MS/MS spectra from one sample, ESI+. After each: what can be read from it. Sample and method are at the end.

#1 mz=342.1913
Top: 179.107 [C11H15O2+],221.117 [C13H17O3+],253.144 [C14H21O4+ loss of C3H7NO2]. High: 90.055 [C3H8NO2+],109.101 [C8H13+],133.101 [C10H13+],151.112 [C10H15O+],175.112 [C12H15O+],193.122 [C12H17O2+],203.107. Mid: 97.065 [C6H9O+],105.070 [C8H9+],147.117 [C11H15+],161.096 [C11H13O+].
Interpretation: The ion is C17H28NO6+. Estimated probability 0.97. Retention 9.0 min.

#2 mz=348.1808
Top: 214.123 [C14H16NO+],274.144 [C16H20NO3+ loss of C3H6O2],316.155 [C18H22NO4+ loss of CH4O]. High: 91.054 [C7H7+],242.118 [C15H16NO2+],246.149 [C15H20NO2+]. Mid: 256.264,284.128 [C17H18NO3+ loss of C2H8O2],348.182 [C19H26NO5+ precursor]. Low: 127.076 [C7H11O2+],158.096 [C11H12N+],240.269,262.144 [C15H20NO3+ loss of C4H6O2].
Interpretation: Ion C19H26NO5+, likely [M+H]+ of C19H25NO5; structure open. Estimated probability 0.98. Retention 9.0 min.

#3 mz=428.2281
Top: 181.122 [C11H17O2+]. High: 273.149,301.144 [C18H21O4+],315.159 [C19H23O4+],319.154 [C18H23O5+],333.170 [C19H25O5+ loss of C2H9NO3],361.164 [C20H25O6+ loss of CH9NO2],379.175 [C20H27O7+ loss of CH7NO]. Mid: 107.086 [C8H11+],119.086 [C9H11+],163.112 [C11H15O+],283.133 [C18H19O3+],361.202,393.188.
Interpretation: Ion C21H34NO8+, likely [M+NH4]+ of C21H30O8; structure open. Estimated probability 0.97. Retention 9.0 min.

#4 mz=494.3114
Top: 476.301 [C27H42NO6+ loss of H2O],494.312 [C27H44NO7+ precursor]. High: 101.060 [C5H9O2+],129.055 [C6H9O3+],331.139. Mid: 84.045 [C4H6NO+],116.071 [C5H10NO2+],151.075 [C9H11O2+],248.165 [C15H22NO2+]. Low: 95.086 [C7H11+],119.086 [C9H11+],123.081 [C8H11O+],124.076 [C7H10NO+],156.102 [C8H14NO2+].
Interpretation: The ion is C27H44NO7+. Estimated probability 0.99. Retention 9.0 min.

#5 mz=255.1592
Top: 111.044 [C6H7O2+]. High: 107.086 [C8H11+],119.086 [C9H11+],121.101 [C9H13+],123.080 [C8H11O+],135.081 [C9H11O+],159.117 [C12H15+ loss of C2H8O4],177.128 [C12H17O+ loss of C2H6O3],195.102 [C11H15O3+ loss of C3H8O],195.138 [C12H19O2+ loss of C2H4O2],205.122 [C13H17O2+ loss of CH6O2],237.185,255.160 [C14H23O4+ precursor]. Mid: 149.133 [C11H17+].
Interpretation: The ion is C14H23O4+. Estimated probability 0.99. Retention 9.0 min.

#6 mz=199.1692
Top: 81.070 [C6H9+],199.169 [C12H23O2+ precursor]. High: 85.065 [C5H9O+],93.070 [C7H9+],95.086 [C7H11+],107.086 [C8H11+ loss of C4H12O2],109.101 [C8H13+ loss of C4H10O2],121.101 [C9H13+ loss of C3H10O2],123.117 [C9H15+ loss of C3H8O2],163.148 [C12H19+ loss of 2 H2O]. Mid: 79.054 [C6H7+],83.086 [C6H11+],99.080 [C6H11O+],135.117 [C10H15+ loss of C2H8O2].
Interpretation: The ion is C12H23O2+. Estimated probability 1.00. Retention 9.0 min.

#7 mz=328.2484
Top: 158.118 [C8H16NO2+]. High: 176.128 [C8H18NO3+]. Mid: 140.107 [C8H14NO+],310.238 [C18H32NO3+ loss of H2O],328.248 [C18H34NO4+ precursor]. Low: 81.070,95.086,99.080,123.080 [C8H11O+],141.091.
Interpretation: Level 2: C18H33NO4 | [M+H]+ | CC(C)CC1NC(=O)CCCCCCCC(C)OC(=O)CC1O A positional isomer or stereoisomer could give the same spectrum. Retention 9.0 min.

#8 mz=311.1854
Top: 101.060 [C5H9O2+],129.055 [C6H9O3+]. High: 109.065 [C7H9O+],233.154 [C15H21O2+ loss of C2H6O3],261.149 [C16H21O3+ loss of CH6O2],279.159 [C16H23O4+ loss of CH4O]. Mid: 165.128 [C11H17O+],191.107 [C12H15O2+],219.102,251.164 [C15H23O3+ loss of C2H4O2]. Low: 107.086 [C8H11+],123.080 [C8H11O+],177.091 [C11H13O2+],223.096 [C12H15O4+ loss of C5H12O].
Interpretation: The ion is C17H27O5+. Estimated probability 0.91. Retention 9.0 min.

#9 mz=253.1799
Top: 95.049 [C6H7O+],127.075 [C7H11O2+]. Mid: 119.086 [C9H11+],121.101 [C9H13+],133.101 [C10H13+],193.122 [C12H17O2+ loss of C3H8O]. Low: 95.086 [C7H11+],107.086 [C8H11+],161.096,175.112 [C12H15O+ loss of C3H10O2],175.148 [C13H19+ loss of C2H6O3],221.118,235.133,235.170 [C15H23O2+ loss of H2O].
Interpretation: The ion is C15H25O3+. Estimated probability 1.00. Retention 9.0 min.

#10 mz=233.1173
Top: 159.081 [C11H11O+ loss of C3H6O2],173.096 [C12H13O+ loss of C2H4O2],201.091 [C13H13O2+ loss of CH4O],233.117 [C14H17O3+ precursor]. High: 131.086 [C10H11+],145.101 [C11H13+ loss of C3H4O3],159.117 [C12H15+ loss of C2H2O3],173.133,215.107 [C14H15O2+ loss of H2O],219.102 [C13H15O3+ loss of CH2]. Mid: 119.086 [C9H11+],187.112 [C13H15O+ loss of CH2O2],191.106 [C12H15O2+ loss of C2H2O],215.143.
Interpretation: The ion is C14H17O3+. Estimated probability 1.00. Retention 9.0 min.

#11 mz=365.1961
Top: 107.086 [C8H11+],119.086 [C9H11+],135.081 [C9H11O+],159.117 [C12H15+],171.117 [C13H15+],213.128 [C15H17O+],227.143 [C16H19O+],273.149 [C17H21O3+ loss of C3H8O3],287.164 [C18H23O3+ loss of C2H6O3],315.159 [C19H23O4+ loss of CH6O2],333.170 [C19H25O5+ loss of CH4O],347.186 [C20H27O5+ loss of H2O],365.195 [C20H29O6+ precursor]. High: 109.065 [C7H9O+].
Interpretation: The ion is C20H29O6+. Estimated probability 1.00. Retention 9.1 min.

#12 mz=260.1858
Top: 229.144 [C12H21O4+ loss of CH5N]. High: 147.117 [C11H15+]. Mid: 165.127 [C11H17O+ loss of C2H9NO3],193.122 [C12H17O2+ loss of CH9NO2],211.133 [C12H19O3+ loss of CH7NO]. Low: 81.070 [C6H9+],105.070 [C8H9+],119.086 [C9H11+],123.117 [C9H15+],157.101 [C12H13+],175.112 [C12H15O+ loss of CH11NO3],225.149 [C13H21O3+ loss of H2O + NH3],243.159 [C13H23O4+ loss of NH3].
Interpretation: The ion is C13H26NO4+. Estimated probability 1.00. Retention 9.1 min.

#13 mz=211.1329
Top: 147.117 [C11H15+ loss of CH2O2 + H2O]. High: 81.070 [C6H9+],91.054 [C7H7+],105.070 [C8H9+],119.086 [C9H11+ loss of C3H8O3],123.117 [C9H15+ loss of C3H4O3],133.101 [C10H13+ loss of C2H6O3],151.112 [C10H15O+ loss of C2H4O2],179.107 [C11H15O2+ loss of CH4O],211.132 [C12H19O3+ precursor]. Mid: 109.065 [C7H9O+],121.101 [C9H13+ loss of C3H6O3],157.101 [C12H13+ loss of 3 H2O],165.128 [C11H17O+ loss of CH2O2].
Interpretation: The ion is C12H19O3+. Estimated probability 1.00. Retention 9.1 min.

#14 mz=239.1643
Top: 119.086 [C9H11+],151.076 [C9H11O2+ loss of C5H12O],179.107 [C11H15O2+ loss of C3H8O],194.190,207.138 [C13H19O2+ loss of CH4O],239.164 [C14H23O3+ precursor]. High: 105.034 [C7H5O+],121.101 [C9H13+],133.101 [C10H13+],161.096 [C11H13O+ loss of C3H10O2],161.133 [C12H17+ loss of C2H6O3],163.076,165.091 [C10H13O2+ loss of C4H10O],179.143 [C12H19O+ loss of C2H4O2].
Interpretation: The ion is C14H23O3+. Estimated probability 1.00. Retention 9.1 min.

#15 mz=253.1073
Top: 235.097 [C13H15O4+ loss of H2O]. High: 221.081 [C12H13O4+ loss of CH4O]. Mid: 197.081 [C10H13O4+ loss of C3H4O],203.070 [C12H11O3+ loss of CH6O2],211.097 [C11H15O4+ loss of C2H2O],217.159. Low: 107.084,119.084,127.075 [C7H11O2+],133.101 [C10H13+],175.148,193.122,221.114,235.169.
Interpretation: Ion C13H17O5+, likely [M+H]+ of C13H16O5; structure open. Estimated probability 0.87. Retention 9.1 min.

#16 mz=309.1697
Top: 203.107 [C13H15O2+],277.145. High: 107.086 [C8H11+],119.086 [C9H11+],123.081 [C8H11O+],129.091 [C7H13O2+],133.101 [C10H13+],157.102 [C12H13+],171.117 [C13H15+],175.112 [C12H15O+],217.122 [C14H17O2+ loss of C3H8O3],231.138 [C15H19O2+ loss of C2H6O3],249.149 [C15H21O3+ loss of C2H4O2],309.171 [C17H25O5+ precursor].
Interpretation: The ion is C17H25O5+. Estimated probability 0.99. Retention 9.1 min.

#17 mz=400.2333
Top: 139.076 [C8H11O2+],171.102 [C9H15O3+]. Mid: 93.070 [C7H9+],95.049 [C6H7O+],95.086 [C7H11+],111.081 [C7H11O+]. Low: 83.086 [C6H11+],97.065 [C6H9O+],109.065 [C7H9O+],121.065 [C8H9O+],125.096 [C8H13O+],273.149 [C17H21O3+],333.170 [C19H25O5+ loss of CH9NO2],351.181 [C19H27O6+ loss of CH7NO].
Interpretation: Ion C20H34NO7+, likely [M+NH4]+ of C20H30O7; structure open. Estimated probability 0.99. Retention 9.1 min.

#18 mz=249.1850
Top: 249.185 [C16H25O2+ precursor]. High: 133.101 [C10H13+],189.128 [C13H17O+ loss of C3H8O]. Mid: 119.086 [C9H11+],147.117 [C11H15+],161.133 [C12H17+ loss of C4H8O2],163.148 [C12H19+ loss of C4H6O2],175.075,189.091,189.164 [C14H21+ loss of C2H4O2],203.180 [C15H23+ loss of CH2O2],217.087,217.123,231.066.
Interpretation: The ion is C16H25O2+. Estimated probability 1.00. Retention 9.1 min.

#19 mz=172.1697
Top: 172.170 [C10H22NO+ precursor]. Mid: 88.076 [C4H10NO+ loss of C6H12],102.091 [C5H12NO+ loss of C5H10]. Low: 85.101 [C6H13+ loss of C4H9NO],95.086 [C7H11+ loss of C3H11NO],100.076 [C5H10NO+ loss of C5H12],109.101 [C8H13+ loss of C2H9NO],116.107 [C6H14NO+ loss of C4H8],136.120,154.131.
Interpretation: Ion C10H22NO+, likely [M+H]+ of C10H21NO; structure open. Estimated probability 1.00. Retention 9.2 min.
Possible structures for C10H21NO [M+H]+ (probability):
  Decanamide, CCCCCCCCCC(N)=O, p=0.20
  other, p=0.80

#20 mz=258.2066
Top: 226.180 [C13H24NO2+ loss of CH4O]. High: 180.175 [C12H22N+ loss of C2H6O3]. Mid: 81.070 [C6H9+],95.086 [C7H11+],107.085 [C8H11+],163.148 [C12H19+ loss of C2H9NO3],173.133 [C13H17+ loss of CH11NO3],181.159 [C12H21O+ loss of C2H7NO2],208.170 [C13H22NO+ loss of CH6O2]. Low: 83.086 [C6H11+],93.070 [C7H9+],97.101 [C7H13+],121.101 [C9H13+],198.185 [C12H24NO+ loss of C2H4O2].
Interpretation: The ion is C14H28NO3+. Likely class: Fatty Acyls. Estimated probability 1.00. Retention 9.2 min.

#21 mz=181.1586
Top: 121.101 [C9H13+ loss of C3H8O],163.148 [C12H19+ loss of H2O],181.159 [C12H21O+ precursor]. High: 81.070 [C6H9+],83.086 [C6H11+ loss of C6H10O],91.054 [C7H7+ loss of C5H14O],93.070 [C7H9+ loss of C5H12O],95.086 [C7H11+ loss of C5H10O],107.086 [C8H11+ loss of C4H10O]. Mid: 79.054 [C6H7+],97.065 [C6H9O+ loss of C6H12],97.101 [C7H13+ loss of C5H8O],111.081 [C7H11O+ loss of C5H10],135.117 [C10H15+ loss of C2H6O].
Interpretation: The ion is C12H21O+. Estimated probability 1.00. Retention 9.2 min.

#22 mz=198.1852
Top: 163.148 [C12H19+ loss of H2O + NH3],198.185 [C12H24NO+ precursor]. High: 83.086 [C6H11+],97.101 [C7H13+],107.086 [C8H11+ loss of C4H13NO],181.159 [C12H21O+ loss of NH3]. Mid: 81.070 [C6H9+],93.070 [C7H9+],95.086 [C7H11+],97.065 [C6H9O+],100.076 [C5H10NO+ loss of C7H14],111.081 [C7H11O+ loss of C5H13N],114.092 [C6H12NO+ loss of C6H12],121.101 [C9H13+ loss of C3H11NO].
Interpretation: The ion is C12H24NO+. Estimated probability 1.00. Retention 9.2 min.

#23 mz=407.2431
Top: 111.081 [C7H11O+],139.075 [C8H11O2+],171.102 [C9H15O3+]. High: 81.070 [C6H9+],93.070 [C7H9+],95.049 [C6H7O+],95.086 [C7H11+],97.065 [C6H9O+],107.086 [C8H11+],109.065 [C7H9O+],119.086 [C9H11+],121.065 [C8H9O+],145.101 [C11H13+],159.117 [C12H15+].
Interpretation: The ion is C23H35O6+. Estimated probability 1.00. Retention 9.2 min.

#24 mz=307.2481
Top: 115.112 [C7H15O+],173.154 [C10H21O2+]. High: 117.091 [C6H13O2+],187.112,215.107,229.123,247.133. Mid: 107.086 [C8H11+],119.086 [C9H11+],145.101 [C11H13+],159.117 [C12H15+],173.096,275.128,289.181.
Interpretation: Ion C16H35O5+, likely [M+H]+ of C16H34O5; structure open. Estimated probability 0.96. Retention 9.3 min.
Possible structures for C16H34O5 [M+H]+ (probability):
  CCCCOCC(C)OCC(C)OCC(C)OCC(C)O, p=0.09
  2-[2-[2-(2-butoxypropoxy)propoxy]propoxy]propan-1-ol, CCCCOC(C)COC(C)COC(C)COC(C)CO, p=0.04
  other, p=0.87

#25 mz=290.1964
Top: 227.128 [C12H19O4+ loss of C2H9NO]. High: 163.112 [C11H15O+],181.122 [C11H17O2+],191.107 [C12H15O2+ loss of C2H13NO3],209.117 [C12H17O3+ loss of C2H11NO2],241.143. Mid: 111.044 [C6H7O2+],153.127 [C10H17O+]. Low: 109.101 [C8H13+],111.080 [C7H11O+],121.101 [C9H13+],135.117 [C10H15+],145.101 [C11H13+],173.096 [C12H13O+].
Interpretation: Level 3: related to the [M+NH4]+ ion of 4-Oxododecanedioic acid, O=C(O)CCCCCCCC(=O)CCC(=O)O, with +C2H4 (+28.0313 Da). (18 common, 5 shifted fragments) Likely C14H24O5, observed as [M+NH4]+. Treat the relationship as a lead only. Retention 9.3 min.

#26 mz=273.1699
Top: 181.122 [C11H17O2+ loss of C3H8O3],191.107 [C12H15O2+ loss of C2H10O3],227.128 [C12H19O4+ loss of C2H6O]. High: 111.044 [C6H7O2+],153.128 [C10H17O+],163.112 [C11H15O+],209.117 [C12H17O3+ loss of C2H8O2]. Mid: 109.101 [C8H13+],111.081 [C7H11O+],121.101 [C9H13+],135.117 [C10H15+],145.101 [C11H13+],173.096 [C12H13O+],241.144 [C13H21O4+ loss of CH4O].
Interpretation: Ion C14H25O5+, likely [M+H]+ of C14H24O5; structure open. Estimated probability 1.00. Retention 9.3 min.

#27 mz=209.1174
Top: 107.086 [C8H11+],121.101 [C9H13+ loss of C3H4O3]. High: 81.070 [C6H9+],93.070 [C7H9+],123.117 [C9H15+ loss of C3H2O3],125.096 [C8H13O+ loss of C4H4O2],135.081 [C9H11O+ loss of C3H6O2],135.117 [C10H15+ loss of C2H2O3],149.096 [C10H13O+ loss of C2H4O2],149.133,153.091 [C9H13O2+ loss of C3H4O],163.112 [C11H15O+ loss of CH2O2],163.148,191.143.
Interpretation: The ion is C12H17O3+. Estimated probability 1.00. May be an in-source fragment of scan 25. Retention 9.3 min.

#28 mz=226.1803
Top: 180.175 [C12H22N+ loss of CH2O2],226.180 [C13H24NO2+ precursor]. High: 163.148 [C12H19+ loss of CH5NO2]. Mid: 81.070 [C6H9+],83.086 [C6H11+],91.054 [C7H7+],93.070 [C7H9+],95.086 [C7H11+],97.101 [C7H13+],107.086 [C8H11+],121.101 [C9H13+],173.133 [C13H17+ loss of 2 H2O + NH3],181.159 [C12H21O+ loss of CH3NO],208.170 [C13H22NO+ loss of H2O].
Interpretation: Level 3: related to the [M+H-H2O]+ ion of Brassylic acid, O=C(O)CCCCCCCCCCCC(=O)O, with +HN -O (-0.9840 Da). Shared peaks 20, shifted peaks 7. That gives C13H24NO2+. The scaffold is a hypothesis. Retention 9.3 min.

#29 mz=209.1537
Top: 209.154 [C13H21O2+ precursor]. Mid: 93.070 [C7H9+],107.086 [C8H11+],121.101 [C9H13+ loss of C4H8O2],135.081 [C9H11O+ loss of C4H10O],135.117 [C10H15+ loss of C3H6O2],149.096 [C10H13O+ loss of C3H8O]. Low: 81.070 [C6H9+],121.065 [C8H9O+ loss of C5H12O],149.060,149.133 [C11H17+ loss of C2H4O2],153.091 [C9H13O2+ loss of C4H8],163.148 [C12H19+ loss of CH2O2],191.143 [C13H19O+ loss of H2O].
Interpretation: The ion is C13H21O2+. Estimated probability 1.00. Retention 9.3 min.

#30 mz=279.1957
Top: 247.170 [C16H23O2+ loss of CH4O]. Mid: 145.101 [C11H13+],159.117 [C12H15+],191.107 [C12H15O2+ loss of C5H12O],201.164 [C15H21+ loss of C2H6O3],205.123 [C13H17O2+ loss of C4H10O],205.159 [C14H21O+ loss of C3H6O2],279.196 [C17H27O3+ precursor]. Low: 119.086 [C9H11+],131.086 [C10H11+],163.112 [C11H15O+],219.139 [C14H19O2+ loss of C3H8O],219.174 [C15H23O+ loss of C2H4O2].
Interpretation: The ion is C17H27O3+. Estimated probability 1.00. Retention 9.3 min.

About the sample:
MS platform: Q Exactive
Study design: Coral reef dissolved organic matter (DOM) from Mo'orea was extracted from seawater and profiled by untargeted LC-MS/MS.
Sample metadata: method: Q Exactive LC-MS/MS, PPL extract; run type: standard
Dataset: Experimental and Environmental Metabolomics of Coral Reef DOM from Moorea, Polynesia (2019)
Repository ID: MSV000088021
